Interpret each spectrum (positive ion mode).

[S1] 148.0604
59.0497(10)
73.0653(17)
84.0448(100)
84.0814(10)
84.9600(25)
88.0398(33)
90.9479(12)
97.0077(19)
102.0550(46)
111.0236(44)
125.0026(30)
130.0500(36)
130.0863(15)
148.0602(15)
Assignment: Ion C5H10NO4+, likely [M+H]+ of C5H9NO4; structure open. Eluted at 1.6 min.
Peaks:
  59.0497 C3H7O+ (C2H3NO3 lost)
  73.0653 C4H9O+ (CHNO3 lost)
  84.0448 C4H6NO+ (CH2O2 + H2O lost)
  88.0398 C3H6NO2+ (C2H4O2 lost)
  102.0550 C4H8NO2+ (CH2O2 lost)
  130.0500 C5H8NO3+ (H2O lost)
  148.0602 precursor
Possible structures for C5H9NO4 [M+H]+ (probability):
  glutamic acid, NC(CCC(=O)O)C(=O)O 0.46
  N-acetylserine, CC(=O)NC(CO)C(=O)O 0.08
  other 0.46

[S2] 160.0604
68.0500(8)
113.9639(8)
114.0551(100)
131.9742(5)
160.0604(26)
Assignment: Ion C6H10NO4+, likely [M+H]+ of C6H9NO4; structure open. Likely class: Carboxylic acids and derivatives. Eluted at 1.6 min.
Peaks:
  68.0500 C4H6N+ (C2H4O4 lost)
  114.0551 C5H8NO2+ (CH2O2 lost)
  160.0604 precursor
Possible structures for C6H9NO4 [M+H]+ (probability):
  O=C(O)C1CCC(C(=O)O)N1 0.35
  CC1(C(=O)O)CC(C(=O)O)N1 (in silico) 0.07
  other 0.58

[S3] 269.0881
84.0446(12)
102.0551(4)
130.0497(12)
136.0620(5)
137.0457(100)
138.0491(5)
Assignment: Ion C10H13N4O5+, likely [M+H]+ of C10H12N4O5; structure open. Eluted at 1.7 min.
Peaks:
  84.0446 C4H6NO+ (C6H7N3O4 lost)
  102.0551 C4H8NO2+ (C6H5N3O3 lost)
  130.0497 C5H8NO3+ (C5H5N3O2 lost)
  137.0457 C5H5N4O+ (C5H8O4 lost)
Possible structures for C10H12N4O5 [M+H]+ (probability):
  Inosine, O=c1nc[nH]c2c1ncn2C1OC(CO)C(O)C1O 0.30
  Allopurinol riboside, OCC1OC(n2ncc3c(O)ncnc32)C(O)C1O 0.19
  other 0.51

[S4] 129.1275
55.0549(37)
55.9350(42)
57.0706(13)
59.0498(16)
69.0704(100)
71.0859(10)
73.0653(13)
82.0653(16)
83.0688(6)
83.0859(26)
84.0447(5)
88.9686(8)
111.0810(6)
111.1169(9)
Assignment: Ion C8H17O+, likely [M+H]+ of C8H16O; structure open. Eluted at 1.7 min.
Peaks:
  55.0549 C4H7+ (C4H10O lost)
  57.0706 C4H9+ (C4H8O lost)
  59.0498 C3H7O+ (C5H10 lost)
  69.0704 C5H9+ (C3H8O lost)
  71.0859 C5H11+ (C3H6O lost)
  73.0653 C4H9O+ (C4H8 lost)
  83.0859 C6H11+ (C2H6O lost)
  111.1169 C8H15+ (H2O lost)
Possible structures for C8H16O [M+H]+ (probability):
  1-Octen-3-ol, C=CC(O)CCCCC 0.35
  2,5-dimethylhexanal, CC(C)CCC(C)C=O 0.04
  5-Methylheptan-2-one, CCC(C)CCC(C)=O 0.03
  other 0.58

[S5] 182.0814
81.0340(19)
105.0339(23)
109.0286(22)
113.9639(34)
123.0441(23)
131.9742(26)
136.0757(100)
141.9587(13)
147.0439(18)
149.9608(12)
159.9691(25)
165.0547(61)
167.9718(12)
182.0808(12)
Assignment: Ion C9H12NO3+, likely [M+H]+ of C9H11NO3; structure open. Eluted at 1.7 min.
Peaks:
  81.0340 C5H5O+ (C4H7NO2 lost)
  105.0339 C7H5O+ (C2H7NO2 lost)
  109.0286 C6H5O2+ (C3H7NO lost)
  123.0441 C7H7O2+ (C2H5NO lost)
  136.0757 C8H10NO+ (CH2O2 lost)
  147.0439 C9H7O2+ (H2O + NH3 lost)
  165.0547 C9H9O3+ (NH3 lost)
  182.0808 precursor
Possible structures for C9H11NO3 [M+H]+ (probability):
  Tyrosine, NC(Cc1ccc(O)cc1)C(=O)O 0.36
  o-Tyrosine, NC(Cc1ccccc1O)C(=O)O 0.06
  other 0.58

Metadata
Sample origin: Pavona decussata
Instrument: ThermoTM Q-ExactiveTM mass spectrometer
Preparation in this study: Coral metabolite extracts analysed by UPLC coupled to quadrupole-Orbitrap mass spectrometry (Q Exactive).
Sample metadata: material: coral
Study: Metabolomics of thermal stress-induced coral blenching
